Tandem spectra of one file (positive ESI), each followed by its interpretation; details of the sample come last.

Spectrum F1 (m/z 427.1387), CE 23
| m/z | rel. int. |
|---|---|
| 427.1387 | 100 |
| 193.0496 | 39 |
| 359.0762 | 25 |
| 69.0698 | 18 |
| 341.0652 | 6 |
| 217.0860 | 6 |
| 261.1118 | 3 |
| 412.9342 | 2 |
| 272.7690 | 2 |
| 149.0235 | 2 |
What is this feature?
Best ion formula, uncertain: C23H23O8+. (p = 0.83). RT = 140 s.
Peak formulas, by exact mass: 69.0698 = C5H9+ | 149.0235 = C8H5O3+ | 193.0496 = C10H9O4+ | 217.0860 = C13H13O3+ | 261.1118 = C15H17O4+ | 341.0652 = C18H13O7+ loss of C5H10O | 359.0762 = C18H15O8+ loss of C5H8 | 427.1387 = C23H23O8+ precursor

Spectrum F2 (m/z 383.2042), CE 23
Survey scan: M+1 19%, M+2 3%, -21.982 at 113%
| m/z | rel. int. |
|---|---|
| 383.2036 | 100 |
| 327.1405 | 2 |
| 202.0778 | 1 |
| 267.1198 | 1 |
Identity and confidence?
Best structure, with high confidence: Tributyl citrate, CCCCOC(=O)CC(O)(CC(=O)OCCCC)C(=O)OCCCC (C18H32O7, [M+Na]+). (p = 0.96). RT = 195 s.
Peak formulas, by exact mass: 267.1198 = C12H20NaO5+ | 327.1405 = C14H24NaO7+ loss of C4H8 | 383.2036 = C18H32NaO7+ precursor
Structure candidates for C18H32O7 [M+Na]+, most likely first: Tributyl citrate, CCCCOC(=O)CC(O)(CC(=O)OCCCC)C(=O)OCCCC 0.96 | not listed 0.04

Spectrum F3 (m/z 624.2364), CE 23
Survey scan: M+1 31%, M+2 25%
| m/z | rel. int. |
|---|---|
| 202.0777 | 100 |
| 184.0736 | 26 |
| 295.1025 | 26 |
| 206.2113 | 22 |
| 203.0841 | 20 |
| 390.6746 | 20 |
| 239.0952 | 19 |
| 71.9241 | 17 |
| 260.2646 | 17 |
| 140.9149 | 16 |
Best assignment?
Unassigned. RT = 249 s

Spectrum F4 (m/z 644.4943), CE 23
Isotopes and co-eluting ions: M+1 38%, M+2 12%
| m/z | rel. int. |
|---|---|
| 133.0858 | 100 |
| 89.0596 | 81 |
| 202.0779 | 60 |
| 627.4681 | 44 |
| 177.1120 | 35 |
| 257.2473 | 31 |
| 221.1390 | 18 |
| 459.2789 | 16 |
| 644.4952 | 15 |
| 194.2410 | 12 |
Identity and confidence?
C32H70NO11+; most likely C32H66O11 as [M+NH4]+. No structure assigned. Class: Organooxygen compounds. (p = 0.93). RT = 258 s.
Peak formulas, by exact mass: 89.0596 = C4H9O2+ | 133.0858 = C6H13O3+ | 177.1120 = C8H17O4+ | 221.1390 = C10H21O5+ | 257.2473 = C16H33O2+ | 459.2789 = C20H43O11+ | 627.4681 = C32H67O11+ loss of NH3 | 644.4952 = C32H70NO11+ precursor
Structure candidates for C32H66O11 [M+NH4]+, most likely first: CCCCCCCCCCCCOCCOCCOCCOCCOCCOCCOCCOCCOCCOCCO 0.37 | not listed 0.63

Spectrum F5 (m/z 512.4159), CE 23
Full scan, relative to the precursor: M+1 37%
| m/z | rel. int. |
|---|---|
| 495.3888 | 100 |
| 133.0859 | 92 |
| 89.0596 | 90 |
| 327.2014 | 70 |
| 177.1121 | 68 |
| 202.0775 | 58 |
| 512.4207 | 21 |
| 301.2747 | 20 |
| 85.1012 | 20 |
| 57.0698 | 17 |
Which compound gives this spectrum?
C26H58NO8+; most likely C26H54O8 as [M+NH4]+. No structure assigned. Class: Organooxygen compounds. (p = 0.91). RT = 265 s.
Peak formulas, by exact mass: 57.0698 = C4H9+ | 85.1012 = C6H13+ | 89.0596 = C4H9O2+ | 133.0859 = C6H13O3+ | 177.1121 = C8H17O4+ | 327.2014 = C14H31O8+ | 495.3888 = C26H55O8+ loss of NH3 | 512.4207 = C26H58NO8+ precursor
Structure candidates for C26H54O8 [M+NH4]+, most likely first: Dodecylheptaglycol, CCCCCCCCCCCCOCCOCCOCCOCCOCCOCCOCCO 0.18 | CCCCCCCCCCC(C)OCCOCCOCCOCCOCCOCCOCCO (in silico) 0.07 | CCCCCCCC(CCCC)OCCOCCOCCOCCOCCOCCOCCO 0.06 | not listed 0.69

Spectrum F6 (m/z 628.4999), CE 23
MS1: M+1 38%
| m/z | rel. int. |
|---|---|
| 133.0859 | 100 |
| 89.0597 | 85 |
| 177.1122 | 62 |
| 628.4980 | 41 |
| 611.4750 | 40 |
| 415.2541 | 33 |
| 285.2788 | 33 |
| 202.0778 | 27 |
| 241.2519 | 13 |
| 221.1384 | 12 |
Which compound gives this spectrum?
C32H70NO10+; most likely C32H66O10 as [M+NH4]+. No structure assigned. Class: Organooxygen compounds. (p = 0.90). RT = 297 s.
Peak formulas, by exact mass: 89.0597 = C4H9O2+ | 133.0859 = C6H13O3+ | 177.1122 = C8H17O4+ | 221.1384 = C10H21O5+ | 241.2519 = C16H33O+ | 285.2788 = C18H37O2+ | 415.2541 = C18H39O10+ | 628.4980 = C32H70NO10+ precursor
Structure candidates for C32H66O10 [M+NH4]+, most likely first: CCCCCCCCCCCCCCOCCOCCOCCOCCOCCOCCOCCOCCOCCO 0.50 | not listed 0.50

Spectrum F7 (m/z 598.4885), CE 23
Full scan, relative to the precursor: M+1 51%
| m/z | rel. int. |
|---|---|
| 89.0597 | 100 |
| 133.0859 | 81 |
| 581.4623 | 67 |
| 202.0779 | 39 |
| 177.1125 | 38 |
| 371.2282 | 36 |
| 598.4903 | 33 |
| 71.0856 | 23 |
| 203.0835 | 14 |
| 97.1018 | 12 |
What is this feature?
C31H68NO9+; most likely C31H64O9 as [M+NH4]+. No structure assigned. Class: Organooxygen compounds. (p = 0.95). RT = 314 s.
Peak formulas, by exact mass: 71.0856 = C5H11+ | 97.1018 = C7H13+ | 371.2282 = C16H35O9+ | 581.4623 = C31H65O9+ loss of NH3 | 598.4903 = C31H68NO9+ precursor
Structure candidates for C31H64O9 [M+NH4]+, most likely first: CCCCCCCCCCCCCCCOCCOCCOCCOCCOCCOCCOCCOCCO 0.37 | CC(C)CCCC(C)CCCC(C)CCOCCOCCOCCOCCOCCOCCOCCOCCO 0.03 | not listed 0.60

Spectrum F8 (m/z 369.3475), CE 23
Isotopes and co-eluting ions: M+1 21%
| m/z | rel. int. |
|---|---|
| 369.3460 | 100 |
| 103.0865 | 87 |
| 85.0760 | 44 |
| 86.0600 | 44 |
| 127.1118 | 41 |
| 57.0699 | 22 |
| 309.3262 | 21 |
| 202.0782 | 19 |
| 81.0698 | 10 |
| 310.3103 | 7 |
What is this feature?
C22H45N2O2+; most likely C22H44N2O2 as [M+H]+. No structure assigned. (p = 0.88). RT = 325 s.
Peak formulas, by exact mass: 57.0699 = C4H9+ | 81.0698 = C6H9+ | 85.0760 = C4H9N2+ | 86.0600 = C4H8NO+ | 103.0865 = C4H11N2O+ | 127.1118 = C8H15O+ | 309.3262 = C20H41N2+ loss of C2H4O2 | 310.3103 = C20H40NO+ loss of C2H5NO | 369.3460 = C22H45N2O2+ precursor
Structure candidates for C22H44N2O2 [M+H]+, most likely first: CCCCCCCCCCCCCCCCCC(=O)NCCNC(C)=O (in silico) 0.19 | not listed 0.81

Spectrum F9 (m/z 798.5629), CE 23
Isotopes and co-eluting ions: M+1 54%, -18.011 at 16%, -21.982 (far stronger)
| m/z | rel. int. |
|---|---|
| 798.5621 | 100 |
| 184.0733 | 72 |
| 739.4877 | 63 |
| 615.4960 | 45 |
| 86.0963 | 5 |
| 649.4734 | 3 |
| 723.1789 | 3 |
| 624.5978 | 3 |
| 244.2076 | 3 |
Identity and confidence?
Ion formula C42H82NNaO9P+; adduct and structure open. Class: Glycerophospholipids. Another ion of the same compound would help confirm this. (p = 0.95). RT = 367 s.
Peak formulas, by exact mass: 86.0963 = C5H12N+ | 615.4960 = C37H68NaO5+ | 739.4877 = C39H73NaO9P+ loss of C3H9N | 798.5621 = C42H82NNaO9P+ precursor

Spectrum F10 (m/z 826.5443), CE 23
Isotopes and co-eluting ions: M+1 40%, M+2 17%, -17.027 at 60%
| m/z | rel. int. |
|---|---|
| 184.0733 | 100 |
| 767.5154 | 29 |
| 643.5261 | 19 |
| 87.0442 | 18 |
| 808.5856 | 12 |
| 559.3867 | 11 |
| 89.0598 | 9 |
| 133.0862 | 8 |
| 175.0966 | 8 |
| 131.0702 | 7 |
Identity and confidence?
Ion formula C41H81NO13P+; adduct and structure open. Class: Glycerophospholipids. Another ion of the same compound would help confirm this. (p = 0.93). RT = 376 s.
Peak formulas, by exact mass: 87.0442 = C4H7O2+ | 89.0598 = C4H9O2+ | 131.0702 = C6H11O3+ | 133.0862 = C6H13O3+ | 175.0966 = C8H15O4+ | 184.0733 = C5H15NO4P+

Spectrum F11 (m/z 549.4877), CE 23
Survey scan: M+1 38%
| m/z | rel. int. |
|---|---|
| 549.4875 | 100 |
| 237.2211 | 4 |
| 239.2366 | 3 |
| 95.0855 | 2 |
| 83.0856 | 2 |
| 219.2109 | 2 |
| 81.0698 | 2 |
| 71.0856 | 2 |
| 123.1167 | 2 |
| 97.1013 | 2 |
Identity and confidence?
C35H65O4+; most likely C35H66O5 as [M+H-H2O]+. No structure assigned. Class: Glycerolipids. (p = 0.92). RT = 377 s.
Peak formulas, by exact mass: 71.0856 = C5H11+ | 81.0698 = C6H9+ | 83.0856 = C6H11+ | 95.0855 = C7H11+ | 97.1013 = C7H13+ | 123.1167 = C9H15+ | 219.2109 = C16H27+ | 237.2211 = C16H29O+ | 239.2366 = C16H31O+ | 549.4875 = C35H65O4+ precursor

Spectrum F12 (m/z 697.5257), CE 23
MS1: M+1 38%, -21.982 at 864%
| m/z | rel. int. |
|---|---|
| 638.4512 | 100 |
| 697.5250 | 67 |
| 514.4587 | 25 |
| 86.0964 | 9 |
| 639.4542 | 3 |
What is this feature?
C37H75N2NaO6P+; most likely C37H75N2O6P as [M+Na]+. No structure assigned. Class: Sphingolipids. (p = 0.99). RT = 379 s.
Peak formulas, by exact mass: 86.0964 = C5H12N+ | 514.4587 = C32H61NNaO2+ | 638.4512 = C34H66NNaO6P+ loss of C3H9N | 697.5250 = C37H75N2NaO6P+ precursor

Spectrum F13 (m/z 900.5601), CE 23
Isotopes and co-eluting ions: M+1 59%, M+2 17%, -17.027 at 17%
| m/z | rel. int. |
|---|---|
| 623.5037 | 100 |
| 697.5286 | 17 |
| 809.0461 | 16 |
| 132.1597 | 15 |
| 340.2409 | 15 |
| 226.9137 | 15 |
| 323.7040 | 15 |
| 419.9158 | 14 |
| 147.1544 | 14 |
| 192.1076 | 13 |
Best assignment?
Lipid: PI 38:6 (C47H79O13P, [M+NH4]+). RT = 381 s.
Peak formulas, by exact mass: 623.5037 = C41H67O4+ | 697.5286 = C43H71NO6+•

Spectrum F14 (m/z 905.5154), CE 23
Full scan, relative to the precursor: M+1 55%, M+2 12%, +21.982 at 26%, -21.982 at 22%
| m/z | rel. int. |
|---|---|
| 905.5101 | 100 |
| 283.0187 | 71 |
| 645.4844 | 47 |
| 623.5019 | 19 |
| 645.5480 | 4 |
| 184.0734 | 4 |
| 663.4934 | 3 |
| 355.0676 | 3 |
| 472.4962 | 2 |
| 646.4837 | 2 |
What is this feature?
[M+Na]+ of PI 38:6, C47H79O13P. (p = 0.96). RT = 381 s.
Peak formulas, by exact mass: 283.0187 = C6H13NaO9P+ | 905.5101 = C47H79NaO13P+ precursor

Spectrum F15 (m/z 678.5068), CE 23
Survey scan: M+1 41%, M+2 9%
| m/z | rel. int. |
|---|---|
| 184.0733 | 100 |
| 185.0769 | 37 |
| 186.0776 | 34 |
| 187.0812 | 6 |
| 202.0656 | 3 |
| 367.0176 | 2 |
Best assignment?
Fragments are those of a phosphatidylcholine. Mass fits PC 28:0, C36H72NO8P, as [M+H]+. RT = 386 s.
Peak formulas, by exact mass: 184.0733 = C5H15NO4P+

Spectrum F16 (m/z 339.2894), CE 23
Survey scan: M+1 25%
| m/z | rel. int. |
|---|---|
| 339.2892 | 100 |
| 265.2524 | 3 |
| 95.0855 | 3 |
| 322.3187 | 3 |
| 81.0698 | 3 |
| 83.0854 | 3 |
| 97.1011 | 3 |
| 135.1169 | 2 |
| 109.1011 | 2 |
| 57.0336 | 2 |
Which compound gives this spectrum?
[M+H-H2O]+ of MG 18:1, C21H40O4. (p = 0.93). RT = 389 s.
Peak formulas, by exact mass: 57.0336 = C3H5O+ | 81.0698 = C6H9+ | 83.0854 = C6H11+ | 95.0855 = C7H11+ | 97.1011 = C7H13+ | 109.1011 = C8H13+ | 135.1169 = C10H15+ | 265.2524 = C18H33O+ loss of C3H6O2 | 339.2892 = C21H39O3+ precursor

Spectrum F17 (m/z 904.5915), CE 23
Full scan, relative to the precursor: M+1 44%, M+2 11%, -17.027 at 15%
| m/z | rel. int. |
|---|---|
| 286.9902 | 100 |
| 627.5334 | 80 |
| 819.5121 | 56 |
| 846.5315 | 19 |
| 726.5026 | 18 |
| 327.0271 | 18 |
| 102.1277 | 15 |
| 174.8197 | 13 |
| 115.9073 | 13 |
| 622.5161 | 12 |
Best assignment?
Ion formula C47H87NO13P+; adduct and structure open. Class: Glycerophospholipids. (p = 0.92). RT = 397 s.
Peak formulas, by exact mass: 286.9902 = C9H5NO10+• | 327.0271 = C13H12O8P+ | 622.5161 = C34H73NO6P+ | 627.5334 = C41H71O4+

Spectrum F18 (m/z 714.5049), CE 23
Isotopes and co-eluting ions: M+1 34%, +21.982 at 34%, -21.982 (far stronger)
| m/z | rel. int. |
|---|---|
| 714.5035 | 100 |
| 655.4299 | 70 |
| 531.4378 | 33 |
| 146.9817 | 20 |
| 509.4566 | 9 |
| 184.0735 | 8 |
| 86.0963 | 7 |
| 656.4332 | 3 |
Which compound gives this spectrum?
C37H74NNaO8P+; most likely C37H74NO8P as [M+Na]+. No structure assigned. Class: Glycerophospholipids. (p = 0.97). RT = 397 s.
Peak formulas, by exact mass: 86.0963 = C5H12N+ | 146.9817 = C2H5NaO4P+ | 509.4566 = C32H61O4+ | 531.4378 = C32H60NaO4+ | 655.4299 = C34H65NaO8P+ loss of C3H9N | 714.5035 = C37H74NNaO8P+ precursor

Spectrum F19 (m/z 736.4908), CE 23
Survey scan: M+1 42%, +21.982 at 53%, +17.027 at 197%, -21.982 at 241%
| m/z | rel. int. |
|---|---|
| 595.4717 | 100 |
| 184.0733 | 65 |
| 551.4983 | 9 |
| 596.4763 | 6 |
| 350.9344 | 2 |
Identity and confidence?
Ion formula C41H71NO8P+; adduct and structure open. Class: Glycerophospholipids. (p = 0.99). RT = 399 s.
Peak formulas, by exact mass: 184.0733 = C5H15NO4P+ | 595.4717 = C39H63O4+

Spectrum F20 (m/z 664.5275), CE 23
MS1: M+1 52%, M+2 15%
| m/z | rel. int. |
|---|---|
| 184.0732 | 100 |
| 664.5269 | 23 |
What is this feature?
[M+H]+ of PC O-28:0, C36H74NO7P. (p = 0.96). RT = 404 s.
Peak formulas, by exact mass: 184.0732 = C5H15NO4P+ | 664.5269 = C36H75NO7P+ precursor

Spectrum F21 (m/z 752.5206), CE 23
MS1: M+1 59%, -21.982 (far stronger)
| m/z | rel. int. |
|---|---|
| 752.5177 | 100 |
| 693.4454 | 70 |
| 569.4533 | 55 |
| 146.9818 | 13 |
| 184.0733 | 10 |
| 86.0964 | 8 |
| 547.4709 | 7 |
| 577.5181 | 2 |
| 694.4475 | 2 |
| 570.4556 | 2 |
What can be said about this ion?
C40H76NNaO8P+; most likely C40H76NO8P as [M+Na]+. No structure assigned. Class: Glycerophospholipids. (p = 0.97). RT = 408 s.
Peak formulas, by exact mass: 86.0964 = C5H12N+ | 146.9818 = C2H5NaO4P+ | 693.4454 = C37H67NaO8P+ loss of C3H9N | 752.5177 = C40H76NNaO8P+ precursor

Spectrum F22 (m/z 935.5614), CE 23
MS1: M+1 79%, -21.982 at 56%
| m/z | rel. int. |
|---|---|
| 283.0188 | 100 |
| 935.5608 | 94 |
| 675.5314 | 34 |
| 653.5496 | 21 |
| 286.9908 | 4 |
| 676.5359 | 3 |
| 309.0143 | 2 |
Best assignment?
[M+Na]+ of PI 40:5, C49H85O13P. (p = 0.97). RT = 412 s.
Peak formulas, by exact mass: 283.0188 = C6H13NaO9P+ | 653.5496 = C43H73O4+ | 935.5608 = C49H85NaO13P+ precursor

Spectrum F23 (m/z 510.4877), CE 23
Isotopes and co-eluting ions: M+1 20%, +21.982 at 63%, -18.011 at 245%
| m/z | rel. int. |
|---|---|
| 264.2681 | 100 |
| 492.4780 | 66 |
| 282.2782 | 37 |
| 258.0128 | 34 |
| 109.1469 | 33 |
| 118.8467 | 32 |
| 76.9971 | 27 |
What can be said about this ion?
Level 3: Cer 18:1;O2/14:0 | C32H63NO3 | [M+H]+. RT = 416 s.
Peak formulas, by exact mass: 264.2681 = C18H34N+ | 282.2782 = C18H36NO+ | 492.4780 = C32H62NO2+ loss of H2O

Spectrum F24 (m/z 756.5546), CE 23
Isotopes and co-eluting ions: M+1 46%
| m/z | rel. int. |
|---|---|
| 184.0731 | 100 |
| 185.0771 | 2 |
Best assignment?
C42H79NO8P+; most likely C42H78NO8P as [M+H]+. No structure assigned. Class: Glycerophospholipids. (p = 0.98). RT = 421 s.
Peak formulas, by exact mass: 184.0731 = C5H15NO4P+

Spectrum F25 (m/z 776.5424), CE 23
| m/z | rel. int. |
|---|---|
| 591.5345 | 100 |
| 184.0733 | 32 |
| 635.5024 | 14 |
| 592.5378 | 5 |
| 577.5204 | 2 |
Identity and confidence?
C41H79NO10P+; most likely C41H78NO10P as [M+H]+. No structure assigned. Class: Glycerophospholipids. (p = 0.99). RT = 423 s.
Peak formulas, by exact mass: 184.0733 = C5H15NO4P+ | 591.5345 = C38H71O4+ | 635.5024 = C35H72O7P+

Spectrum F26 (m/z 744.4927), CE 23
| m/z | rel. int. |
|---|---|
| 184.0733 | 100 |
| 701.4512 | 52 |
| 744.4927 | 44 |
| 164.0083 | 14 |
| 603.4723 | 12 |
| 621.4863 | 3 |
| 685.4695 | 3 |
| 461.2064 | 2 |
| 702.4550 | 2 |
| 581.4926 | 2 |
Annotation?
Ion formula C41H72NNaO7P+; adduct and structure open. Class: Glycerophospholipids. (p = 0.96). RT = 429 s.
Peak formulas, by exact mass: 164.0083 = C2H8NNaO4P+ | 701.4512 = C39H67NaO7P+ loss of C2H5N | 744.4927 = C41H72NNaO7P+ precursor

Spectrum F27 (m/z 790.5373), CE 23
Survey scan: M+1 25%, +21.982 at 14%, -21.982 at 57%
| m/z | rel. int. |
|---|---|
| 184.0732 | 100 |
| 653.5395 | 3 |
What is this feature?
Ion formula C45H77NO8P+; adduct and structure open. Class: Glycerophospholipids. (p = 0.96). RT = 431 s.
Peak formulas, by exact mass: 184.0732 = C5H15NO4P+

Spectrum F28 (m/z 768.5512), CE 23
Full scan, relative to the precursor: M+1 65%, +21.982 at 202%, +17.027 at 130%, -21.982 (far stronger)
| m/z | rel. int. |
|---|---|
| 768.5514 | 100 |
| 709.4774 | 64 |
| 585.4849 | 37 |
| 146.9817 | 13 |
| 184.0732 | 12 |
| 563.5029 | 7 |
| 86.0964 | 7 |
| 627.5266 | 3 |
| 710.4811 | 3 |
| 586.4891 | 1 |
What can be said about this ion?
Ion formula C41H80NNaO8P+; adduct and structure open. Class: Glycerophospholipids. (p = 0.91). RT = 431 s.
Peak formulas, by exact mass: 86.0964 = C5H12N+ | 146.9817 = C2H5NaO4P+ | 563.5029 = C36H67O4+ | 585.4849 = C36H66NaO4+ | 709.4774 = C38H71NaO8P+ loss of C3H9N | 768.5514 = C41H80NNaO8P+ precursor

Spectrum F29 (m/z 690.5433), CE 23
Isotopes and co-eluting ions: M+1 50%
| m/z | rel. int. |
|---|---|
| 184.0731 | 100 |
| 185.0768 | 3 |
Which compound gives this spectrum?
Ion formula C38H77NO7P+; adduct and structure open. Class: Glycerophospholipids. (p = 0.99). RT = 431 s.
Peak formulas, by exact mass: 184.0731 = C5H15NO4P+

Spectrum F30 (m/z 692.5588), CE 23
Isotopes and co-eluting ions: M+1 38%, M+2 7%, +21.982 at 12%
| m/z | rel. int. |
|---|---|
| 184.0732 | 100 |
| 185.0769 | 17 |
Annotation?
C38H79NO7P+; most likely C38H78NO7P as [M+H]+. No structure assigned. Class: Glycerophospholipids. (p = 0.90). RT = 433 s.
Peak formulas, by exact mass: 184.0732 = C5H15NO4P+

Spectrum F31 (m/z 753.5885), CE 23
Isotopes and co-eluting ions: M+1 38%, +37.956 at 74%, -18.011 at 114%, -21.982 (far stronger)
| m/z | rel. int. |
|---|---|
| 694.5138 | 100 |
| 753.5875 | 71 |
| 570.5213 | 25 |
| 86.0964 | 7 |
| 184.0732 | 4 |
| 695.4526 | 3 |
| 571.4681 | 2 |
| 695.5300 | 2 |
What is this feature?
[M+Na]+ of SM 36:1;O2, C41H83N2O6P. (p = 0.96). RT = 435 s.
Peak formulas, by exact mass: 86.0964 = C5H12N+ | 570.5213 = C36H69NNaO2+ | 694.5138 = C38H74NNaO6P+ loss of C3H9N | 753.5875 = C41H83N2NaO6P+ precursor

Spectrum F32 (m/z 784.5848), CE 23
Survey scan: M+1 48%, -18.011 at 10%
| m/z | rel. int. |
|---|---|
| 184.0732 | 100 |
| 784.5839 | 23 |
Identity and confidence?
C44H83NO8P+; most likely C44H82NO8P as [M+H]+. No structure assigned. Class: Glycerophospholipids. (p = 0.91). RT = 444 s.
Peak formulas, by exact mass: 184.0732 = C5H15NO4P+ | 784.5839 = C44H83NO8P+ precursor

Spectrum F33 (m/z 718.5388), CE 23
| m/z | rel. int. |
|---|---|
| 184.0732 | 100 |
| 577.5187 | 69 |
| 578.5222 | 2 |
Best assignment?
Ion formula C39H77NO8P+; adduct and structure open. Class: Glycerophospholipids. (p = 1.00). RT = 445 s.
Peak formulas, by exact mass: 184.0732 = C5H15NO4P+ | 577.5187 = C37H69O4+

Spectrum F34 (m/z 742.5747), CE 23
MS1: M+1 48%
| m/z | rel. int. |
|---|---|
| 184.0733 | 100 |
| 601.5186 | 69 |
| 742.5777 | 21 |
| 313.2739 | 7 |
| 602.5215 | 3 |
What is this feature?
Level 3: PC O-34:3 | C42H80NO7P | [M+H]+. RT = 445 s.
Peak formulas, by exact mass: 184.0733 = C5H15NO4P+ | 313.2739 = C19H37O3+ | 601.5186 = C39H69O4+ | 742.5777 = C42H81NO7P+ precursor

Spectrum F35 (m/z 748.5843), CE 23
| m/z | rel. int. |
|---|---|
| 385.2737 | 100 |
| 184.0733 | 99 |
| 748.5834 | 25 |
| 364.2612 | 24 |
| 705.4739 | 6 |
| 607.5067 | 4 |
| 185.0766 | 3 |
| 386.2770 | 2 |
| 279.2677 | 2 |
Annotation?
[M+H]+ of PC 33:0, C41H82NO8P. (p = 0.99). RT = 446 s.
Peak formulas, by exact mass: 184.0733 = C5H15NO4P+ | 364.2612 = C18H39NO4P+ | 385.2737 = C25H37O3+ | 748.5834 = C41H83NO8P+ precursor

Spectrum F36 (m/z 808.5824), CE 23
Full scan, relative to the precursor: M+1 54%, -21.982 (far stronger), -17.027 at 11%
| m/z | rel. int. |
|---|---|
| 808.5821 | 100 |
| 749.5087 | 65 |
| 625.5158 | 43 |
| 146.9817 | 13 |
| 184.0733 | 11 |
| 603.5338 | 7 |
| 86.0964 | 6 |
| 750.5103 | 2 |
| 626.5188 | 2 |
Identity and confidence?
Ion formula C44H84NNaO8P+; adduct and structure open. Class: Glycerophospholipids. (p = 0.95). RT = 455 s.
Peak formulas, by exact mass: 86.0964 = C5H12N+ | 146.9817 = C2H5NaO4P+ | 749.5087 = C41H75NaO8P+ loss of C3H9N | 808.5821 = C44H84NNaO8P+ precursor

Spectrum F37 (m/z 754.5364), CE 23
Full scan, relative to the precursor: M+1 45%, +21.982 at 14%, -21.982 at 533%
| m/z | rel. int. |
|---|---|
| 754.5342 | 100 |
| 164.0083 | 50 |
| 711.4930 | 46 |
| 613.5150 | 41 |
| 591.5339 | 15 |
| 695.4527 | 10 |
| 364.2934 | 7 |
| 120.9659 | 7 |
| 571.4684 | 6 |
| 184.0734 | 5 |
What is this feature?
Ion formula C40H78NNaO8P+; adduct and structure open. Class: Glycerophospholipids. (p = 0.95). RT = 463 s.
Peak formulas, by exact mass: 164.0083 = C2H8NNaO4P+ | 571.4684 = C35H64NaO4+ | 591.5339 = C38H71O4+ | 613.5150 = C38H70NaO4+ | 711.4930 = C38H73NaO8P+ loss of C2H5N | 754.5342 = C40H78NNaO8P+ precursor

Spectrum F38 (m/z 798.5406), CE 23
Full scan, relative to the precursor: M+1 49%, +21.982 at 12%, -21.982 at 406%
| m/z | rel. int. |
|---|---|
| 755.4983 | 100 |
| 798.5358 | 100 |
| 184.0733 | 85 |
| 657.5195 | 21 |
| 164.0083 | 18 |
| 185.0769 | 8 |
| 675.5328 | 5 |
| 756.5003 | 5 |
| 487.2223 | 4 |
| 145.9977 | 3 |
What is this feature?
Ion formula C45H78NNaO7P+; adduct and structure open. Class: Glycerophospholipids. (p = 0.92). RT = 470 s.
Peak formulas, by exact mass: 164.0083 = C2H8NNaO4P+ | 755.4983 = C43H73NaO7P+ loss of C2H5N | 798.5358 = C45H78NNaO7P+ precursor

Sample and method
Source: Homo sapiens
Mass spectrometer: Thermo Orbitrap Exploris 240
Study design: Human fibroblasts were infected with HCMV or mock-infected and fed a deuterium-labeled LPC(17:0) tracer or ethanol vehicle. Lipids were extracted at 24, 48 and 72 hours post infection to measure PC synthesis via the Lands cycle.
This injection: material: cultured fibroblast cells; treatment: HCMV infection (TB40/E-GFP); time: 48 hours post infection; strain: HFF-hTERT fibroblasts
Study: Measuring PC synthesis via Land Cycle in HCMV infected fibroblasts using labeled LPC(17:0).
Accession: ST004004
